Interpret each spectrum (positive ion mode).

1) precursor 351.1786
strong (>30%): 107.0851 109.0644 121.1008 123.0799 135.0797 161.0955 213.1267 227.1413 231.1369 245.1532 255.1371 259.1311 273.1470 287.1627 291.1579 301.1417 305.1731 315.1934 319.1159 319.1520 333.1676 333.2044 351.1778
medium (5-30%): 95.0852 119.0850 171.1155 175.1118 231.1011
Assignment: Ion C19H27O6+, likely [M+H]+ of C19H26O6; structure open. Observed at 457 s.
Assigned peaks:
- 95.0852 = C7H11+
- 107.0851 = C8H11+
- 109.0644 = C7H9O+
- 119.0850 = C9H11+
- 121.1008 = C9H13+
- 123.0799 = C8H11O+
- 135.0797 = C9H11O+
- 161.0955 = C11H13O+ loss of C8H14O5
- 171.1155 = C13H15+ loss of C6H12O6
- 175.1118 = C12H15O+ loss of C7H12O5
- 213.1267 = C15H17O+ loss of C4H10O5
- 227.1413 = C16H19O+ loss of C3H8O5
- 231.1011 = C14H15O3+ loss of C5H12O3
- 231.1369 = C15H19O2+ loss of C4H8O4
- 245.1532 = C16H21O2+ loss of C3H6O4
- 255.1371 = C17H19O2+ loss of C2H8O4
- 259.1311 = C16H19O3+ loss of C3H8O3
- 273.1470 = C17H21O3+ loss of C2H6O3
- 287.1627 = C18H23O3+ loss of CH2O2 + H2O
- 291.1579 = C17H23O4+ loss of C2H4O2
- 301.1417 = C18H21O4+ loss of CH6O2
- 305.1731 = C18H25O4+ loss of CH2O2
- 319.1520 = C18H23O5+ loss of CH4O
- 333.1676 = C19H25O5+ loss of H2O
- 351.1778 = precursor

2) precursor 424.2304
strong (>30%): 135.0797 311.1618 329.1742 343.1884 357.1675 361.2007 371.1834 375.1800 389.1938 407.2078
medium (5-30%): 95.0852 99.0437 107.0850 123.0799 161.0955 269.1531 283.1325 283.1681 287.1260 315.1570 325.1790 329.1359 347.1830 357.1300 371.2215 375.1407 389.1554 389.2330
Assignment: Ion C22H34NO7+, likely [M+NH4]+ of C22H30O7; structure open. Observed at 460 s.
Assigned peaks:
- 95.0852 = C7H11+
- 99.0437 = C5H7O2+
- 107.0850 = C8H11+
- 123.0799 = C8H11O+
- 135.0797 = C9H11O+
- 161.0955 = C11H13O+
- 283.1681 = C19H23O2+ loss of C3H11NO5
- 315.1570 = C19H23O4+ loss of C3H11NO3
- 325.1790 = C21H25O3+ loss of CH9NO4
- 329.1742 = C20H25O4+ loss of C2H9NO3
- 343.1884 = C21H27O4+ loss of CH7NO3
- 347.1830 = C20H27O5+ loss of C2H7NO2
- 357.1675 = C21H25O5+ loss of CH9NO2
- 371.1834 = C22H27O5+ loss of 2 H2O + NH3
- 389.1938 = C22H29O6+ loss of H2O + NH3

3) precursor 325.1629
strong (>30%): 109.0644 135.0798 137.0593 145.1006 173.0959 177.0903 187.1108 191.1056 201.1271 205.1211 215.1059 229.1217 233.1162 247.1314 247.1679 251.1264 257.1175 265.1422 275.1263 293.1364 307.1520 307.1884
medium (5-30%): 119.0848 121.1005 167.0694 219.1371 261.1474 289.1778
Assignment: Ion C17H25O6+, likely [M+H]+ of C17H24O6; structure open. Observed at 464 s.
Assigned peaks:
- 109.0644 = C7H9O+
- 119.0848 = C9H11+
- 121.1005 = C9H13+
- 135.0798 = C9H11O+ loss of C8H14O5
- 137.0593 = C8H9O2+ loss of C9H16O4
- 145.1006 = C11H13+ loss of C6H12O6
- 167.0694 = C9H11O3+ loss of C8H14O3
- 173.0959 = C12H13O+ loss of C5H12O5
- 177.0903 = C11H13O2+ loss of C6H12O4
- 187.1108 = C13H15O+ loss of C4H10O5
- 191.1056 = C12H15O2+ loss of C5H10O4
- 201.1271 = C14H17O+ loss of C3H8O5
- 205.1211 = C13H17O2+ loss of C4H8O4
- 215.1059 = C14H15O2+ loss of C3H10O4
- 219.1371 = C14H19O2+ loss of C3H6O4
- 229.1217 = C15H17O2+ loss of C2H8O4
- 233.1162 = C14H17O3+ loss of C3H8O3
- 247.1314 = C15H19O3+ loss of C2H6O3
- 247.1679 = C16H23O2+ loss of CH2O4
- 251.1264 = C14H19O4+ loss of C3H6O2
- 261.1474 = C16H21O3+ loss of CH2O2 + H2O
- 265.1422 = C15H21O4+ loss of C2H4O2
- 275.1263 = C16H19O4+ loss of CH6O2
- 293.1364 = C16H21O5+ loss of CH4O
- 307.1520 = C17H23O5+ loss of H2O

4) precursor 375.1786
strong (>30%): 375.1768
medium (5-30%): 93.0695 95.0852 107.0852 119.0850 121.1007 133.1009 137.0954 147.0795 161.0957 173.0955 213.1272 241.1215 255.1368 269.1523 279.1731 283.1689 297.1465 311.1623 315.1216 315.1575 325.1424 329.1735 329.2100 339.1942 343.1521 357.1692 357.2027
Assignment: Ion formula C21H27O6+; adduct and structure open. Observed at 471 s.
Assigned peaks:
- 93.0695 = C7H9+
- 95.0852 = C7H11+
- 107.0852 = C8H11+
- 119.0850 = C9H11+
- 121.1007 = C9H13+
- 133.1009 = C10H13+
- 137.0954 = C9H13O+
- 147.0795 = C10H11O+
- 161.0957 = C11H13O+
- 173.0955 = C12H13O+
- 213.1272 = C15H17O+ loss of C6H10O5
- 241.1215 = C16H17O2+ loss of C5H10O4
- 255.1368 = C17H19O2+ loss of C4H8O4
- 269.1523 = C18H21O2+ loss of C3H6O4
- 279.1731 = C20H23O+ loss of CH4O5
- 283.1689 = C19H23O2+ loss of C2H4O4
- 297.1465 = C19H21O3+ loss of C2H6O3
- 311.1623 = C20H23O3+ loss of CH2O2 + H2O
- 315.1216 = C18H19O5+ loss of C3H8O
- 315.1575 = C19H23O4+ loss of C2H4O2
- 325.1424 = C20H21O4+ loss of CH6O2
- 329.1735 = C20H25O4+ loss of CH2O2
- 343.1521 = C20H23O5+ loss of CH4O
- 357.1692 = C21H25O5+ loss of H2O
- 375.1768 = precursor

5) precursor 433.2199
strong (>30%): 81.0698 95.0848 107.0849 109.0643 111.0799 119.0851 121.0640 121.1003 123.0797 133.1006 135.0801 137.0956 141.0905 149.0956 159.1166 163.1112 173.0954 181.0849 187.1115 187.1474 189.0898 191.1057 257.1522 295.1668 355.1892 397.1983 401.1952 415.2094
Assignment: Unassigned. Observed at 473 s.

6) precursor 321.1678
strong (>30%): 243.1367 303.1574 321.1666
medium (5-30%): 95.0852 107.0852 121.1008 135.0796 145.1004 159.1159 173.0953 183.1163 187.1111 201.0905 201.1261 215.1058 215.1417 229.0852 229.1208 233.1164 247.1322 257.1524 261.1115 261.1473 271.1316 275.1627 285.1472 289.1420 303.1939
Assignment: Ion formula C18H25O5+; adduct and structure open. Observed at 474 s.
Assigned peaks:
- 95.0852 = C7H11+
- 107.0852 = C8H11+
- 121.1008 = C9H13+
- 135.0796 = C9H11O+ loss of C9H14O4
- 145.1004 = C11H13+ loss of C7H12O5
- 159.1159 = C12H15+ loss of C6H10O5
- 173.0953 = C12H13O+ loss of C6H12O4
- 183.1163 = C14H15+ loss of C4H10O5
- 187.1111 = C13H15O+ loss of C5H10O4
- 201.0905 = C13H13O2+ loss of C5H12O3
- 201.1261 = C14H17O+ loss of C4H8O4
- 215.1058 = C14H15O2+ loss of C4H10O3
- 215.1417 = C15H19O+ loss of C3H6O4
- 229.1208 = C15H17O2+ loss of C3H8O3
- 233.1164 = C14H17O3+ loss of C4H8O2
- 243.1367 = C16H19O2+ loss of C2H6O3
- 247.1322 = C15H19O3+ loss of C3H6O2
- 257.1524 = C17H21O2+ loss of CH2O2 + H2O
- 261.1115 = C15H17O4+ loss of C3H8O
- 261.1473 = C16H21O3+ loss of C2H4O2
- 271.1316 = C17H19O3+ loss of CH6O2
- 275.1627 = C17H23O3+ loss of CH2O2
- 285.1472 = C18H21O3+ loss of 2 H2O
- 289.1420 = C17H21O4+ loss of CH4O
- 303.1574 = C18H23O4+ loss of H2O
- 321.1666 = precursor

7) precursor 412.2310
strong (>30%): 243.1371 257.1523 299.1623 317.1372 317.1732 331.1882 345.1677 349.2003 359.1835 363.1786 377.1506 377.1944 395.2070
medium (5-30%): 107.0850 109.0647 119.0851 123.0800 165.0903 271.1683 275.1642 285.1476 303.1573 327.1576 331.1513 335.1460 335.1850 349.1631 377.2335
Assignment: Ion C21H34NO7+, likely [M+NH4]+ of C21H30O7; structure open. Observed at 477 s.
Assigned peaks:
- 107.0850 = C8H11+
- 109.0647 = C7H9O+
- 119.0851 = C9H11+
- 123.0800 = C8H11O+
- 165.0903 = C10H13O2+
- 271.1683 = C18H23O2+ loss of C3H11NO5
- 285.1476 = C18H21O3+ loss of C3H13NO4
- 299.1623 = C19H23O3+ loss of C2H11NO4
- 303.1573 = C18H23O4+ loss of C3H11NO3
- 317.1372 = C18H21O5+ loss of C3H13NO2
- 317.1732 = C19H25O4+ loss of C2H9NO3
- 327.1576 = C20H23O4+ loss of CH11NO3
- 331.1882 = C20H27O4+ loss of CH7NO3
- 335.1850 = C19H27O5+ loss of C2H7NO2
- 345.1677 = C20H25O5+ loss of CH9NO2
- 349.1631 = C19H25O6+ loss of C2H9NO
- 349.2003 = C20H29O5+ loss of CH5NO2
- 359.1835 = C21H27O5+ loss of 2 H2O + NH3
- 363.1786 = C20H27O6+ loss of CH7NO
- 377.1944 = C21H29O6+ loss of H2O + NH3

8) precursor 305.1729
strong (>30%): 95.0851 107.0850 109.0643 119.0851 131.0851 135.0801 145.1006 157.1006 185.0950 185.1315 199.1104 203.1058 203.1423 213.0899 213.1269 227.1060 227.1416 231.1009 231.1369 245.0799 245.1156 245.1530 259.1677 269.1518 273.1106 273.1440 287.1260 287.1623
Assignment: No confident match or formula. Observed at 484 s.

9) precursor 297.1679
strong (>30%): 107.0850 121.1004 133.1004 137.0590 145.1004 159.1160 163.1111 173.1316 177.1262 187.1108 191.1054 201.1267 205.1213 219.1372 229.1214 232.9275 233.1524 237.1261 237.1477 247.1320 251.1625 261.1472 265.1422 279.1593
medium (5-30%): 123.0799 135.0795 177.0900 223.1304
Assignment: Ion formula C16H25O5+; adduct and structure open. Observed at 484 s.
Assigned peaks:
- 107.0850 = C8H11+ loss of C8H14O5
- 121.1004 = C9H13+ loss of C7H12O5
- 123.0799 = C8H11O+ loss of C8H14O4
- 133.1004 = C10H13+ loss of C6H12O5
- 135.0795 = C9H11O+ loss of C7H14O4
- 137.0590 = C8H9O2+ loss of C8H16O3
- 145.1004 = C11H13+ loss of C5H12O5
- 159.1160 = C12H15+ loss of C4H10O5
- 163.1111 = C11H15O+ loss of C5H10O4
- 173.1316 = C13H17+ loss of C3H8O5
- 177.0900 = C11H13O2+ loss of C5H12O3
- 177.1262 = C12H17O+ loss of C4H8O4
- 187.1108 = C13H15O+ loss of C3H10O4
- 191.1054 = C12H15O2+ loss of C4H10O3
- 201.1267 = C14H17O+ loss of C2H8O4
- 205.1213 = C13H17O2+ loss of C3H8O3
- 219.1372 = C14H19O2+ loss of C2H6O3
- 229.1214 = C15H17O2+ loss of CH8O3
- 233.1524 = C15H21O2+ loss of CH2O2 + H2O
- 237.1477 = C14H21O3+ loss of C2H4O2
- 247.1320 = C15H19O3+ loss of CH6O2
- 251.1625 = C15H23O3+ loss of CH2O2
- 261.1472 = C16H21O3+ loss of 2 H2O
- 265.1422 = C15H21O4+ loss of CH4O

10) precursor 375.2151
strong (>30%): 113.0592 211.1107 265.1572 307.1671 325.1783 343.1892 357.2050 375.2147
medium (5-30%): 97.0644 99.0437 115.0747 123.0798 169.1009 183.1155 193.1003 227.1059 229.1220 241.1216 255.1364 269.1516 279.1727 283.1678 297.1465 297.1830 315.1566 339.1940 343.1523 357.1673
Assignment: Ion formula C22H31O5+; adduct and structure open. Observed at 486 s.
Assigned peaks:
- 97.0644 = C6H9O+
- 99.0437 = C5H7O2+
- 113.0592 = C6H9O2+
- 115.0747 = C6H11O2+
- 123.0798 = C8H11O+
- 169.1009 = C13H13+
- 183.1155 = C14H15+ loss of C8H16O5
- 193.1003 = C15H13+ loss of C7H18O5
- 211.1107 = C15H15O+ loss of C7H16O4
- 227.1059 = C15H15O2+ loss of C7H16O3
- 229.1220 = C15H17O2+ loss of C7H14O3
- 241.1216 = C16H17O2+ loss of C6H14O3
- 255.1364 = C17H19O2+ loss of C5H12O3
- 265.1572 = C19H21O+ loss of C3H10O4
- 269.1516 = C18H21O2+ loss of C4H10O3
- 279.1727 = C20H23O+ loss of C2H8O4
- 283.1678 = C19H23O2+ loss of C3H8O3
- 297.1465 = C19H21O3+ loss of C3H10O2
- 297.1830 = C20H25O2+ loss of C2H6O3
- 307.1671 = C21H23O2+ loss of CH8O3
- 325.1783 = C21H25O3+ loss of CH6O2
- 339.1940 = C22H27O3+ loss of 2 H2O
- 343.1892 = C21H27O4+ loss of CH4O
- 357.2050 = C22H29O4+ loss of H2O
- 375.2147 = precursor

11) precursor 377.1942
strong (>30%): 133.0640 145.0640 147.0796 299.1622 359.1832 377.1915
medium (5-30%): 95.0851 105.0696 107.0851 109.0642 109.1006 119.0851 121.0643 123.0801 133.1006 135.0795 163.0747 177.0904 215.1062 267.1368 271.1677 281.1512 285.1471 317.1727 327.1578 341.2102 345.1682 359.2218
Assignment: No annotation. Observed at 491 s.

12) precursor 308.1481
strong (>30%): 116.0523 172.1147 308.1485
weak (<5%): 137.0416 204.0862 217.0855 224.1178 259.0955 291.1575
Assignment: No confident match or formula. Observed at 494 s.

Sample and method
Source given for the study: environmental samples
Mass spectrometer: Q Exactive
Sample: material: soil dissolved organic matter; extract: solid phase extraction (PPL), methanol; method: C18 reverse phase, positive mode, Q Exactive
Study: Soil DOM
